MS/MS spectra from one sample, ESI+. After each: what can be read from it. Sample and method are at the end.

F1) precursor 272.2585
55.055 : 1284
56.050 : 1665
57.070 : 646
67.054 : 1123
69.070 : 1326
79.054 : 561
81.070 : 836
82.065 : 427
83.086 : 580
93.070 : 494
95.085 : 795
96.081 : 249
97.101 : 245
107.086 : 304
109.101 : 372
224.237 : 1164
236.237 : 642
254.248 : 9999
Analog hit: SPB 17:1;O2 | [M+H]+ | delta -14.0157 | -CH2. Likely C16H33NO2, observed as [M+H]+. Reads as one CH2 fewer (demethylated form or lower homolog). The link is tentative. RT = 374 s.
Peak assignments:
254.248 = C16H32NO+
236.237 = C16H30N+
224.237 = C15H30N+
109.101 = C8H13+
107.086 = C8H11+
97.101 = C7H13+
96.081 = C6H10N+
95.085 = C7H11+
93.070 = C7H9+
83.086 = C6H11+
82.065 = C5H8N+
81.070 = C6H9+
79.054 = C6H7+
69.070 = C5H9+
67.054 = C5H7+
57.070 = C4H9+
56.050 = C3H6N+
55.055 = C4H7+

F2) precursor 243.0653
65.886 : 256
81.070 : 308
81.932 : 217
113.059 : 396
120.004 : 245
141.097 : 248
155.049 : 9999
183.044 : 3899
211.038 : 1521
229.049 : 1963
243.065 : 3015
C14H11O4+; most likely C14H10O4 as [M+H]+. No structure assigned. RT = 374 s.
Peak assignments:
243.065 = C14H11O4+ precursor
229.049 = C13H9O4+
211.038 = C13H7O3+
183.044 = C12H7O2+
155.049 = C11H7O+
Chance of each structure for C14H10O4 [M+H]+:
4% methyl 1-oxobenzo[e][1]benzofuran-2-carboxylate, COC(=O)C1Oc2ccc3ccccc3c2C1=O
4% furomollugin, COC(=O)c1c(O)c2ccccc2c2occc12
3% methyl 2-hydroxydibenzofuran-3-carboxylate, COC(=O)c1cc2oc3ccccc3c2cc1O (in silico)
89% not listed

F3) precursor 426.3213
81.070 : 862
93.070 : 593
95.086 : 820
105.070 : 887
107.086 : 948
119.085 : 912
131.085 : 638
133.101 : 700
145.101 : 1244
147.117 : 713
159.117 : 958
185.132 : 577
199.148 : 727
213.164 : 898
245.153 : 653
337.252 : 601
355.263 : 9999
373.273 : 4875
cholic acid, C24H40O5, [M+NH4]+, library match (level 2). SMILES C12CCC(C(C)CCC(=O)O)C1(C)C(O)CC1C2C(O)CC2CC(O)CCC21C. Class: Steroids and steroid derivatives. RT = 376 s.
Peak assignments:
373.273 = C24H37O3+
355.263 = C24H35O2+
337.252 = C24H33O+
213.164 = C16H21+
199.148 = C15H19+
185.132 = C14H17+
159.117 = C12H15+
147.117 = C11H15+
145.101 = C11H13+
133.101 = C10H13+
131.085 = C10H11+
119.085 = C9H11+
107.086 = C8H11+
105.070 = C8H9+
95.086 = C7H11+
93.070 = C7H9+
81.070 = C6H9+

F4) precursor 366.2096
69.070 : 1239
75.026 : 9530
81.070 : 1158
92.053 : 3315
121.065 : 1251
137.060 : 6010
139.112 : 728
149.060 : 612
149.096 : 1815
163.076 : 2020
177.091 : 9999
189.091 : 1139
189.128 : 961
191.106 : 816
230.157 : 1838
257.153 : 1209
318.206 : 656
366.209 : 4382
C20H32NO3S+; most likely C20H31NO3S as [M+H]+. No structure assigned. RT = 376 s.
Peak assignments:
366.209 = C20H32NO3S+ precursor
318.206 = C19H28NO3+
257.153 = C17H21O2+
230.157 = C12H24NOS+
191.106 = C12H15O2+
189.128 = C13H17O+
189.091 = C12H13O2+
177.091 = C11H13O2+
163.076 = C10H11O2+
149.096 = C10H13O+
149.060 = C9H9O2+
139.112 = C9H15O+
137.060 = C8H9O2+
121.065 = C8H9O+
92.053 = C3H10NS+
81.070 = C6H9+
75.026 = C3H7S+
69.070 = C5H9+
Chance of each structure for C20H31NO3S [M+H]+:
16% CSCCNC(=O)C(C)CCCC1(C)CCc2cc(O)cc(C)c2O1 (in silico)
84% not listed

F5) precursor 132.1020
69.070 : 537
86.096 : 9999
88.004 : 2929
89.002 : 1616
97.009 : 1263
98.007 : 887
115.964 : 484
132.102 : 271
C6H14NO2+; most likely C6H13NO2 as [M+H]+. No structure assigned. RT = 376 s.
Peak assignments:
132.102 = C6H14NO2+ precursor
86.096 = C5H12N+
69.070 = C5H9+
Chance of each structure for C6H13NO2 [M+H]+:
13% Leucine, CC(C)CC(N)C(=O)O
6% Isoleucine, CCC(C)C(N)C(=O)O
4% Norleucine, CCCCC(N)C(=O)O
77% not listed

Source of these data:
Species: Mus musculus
Mass spectrometer: Q Exactive
Data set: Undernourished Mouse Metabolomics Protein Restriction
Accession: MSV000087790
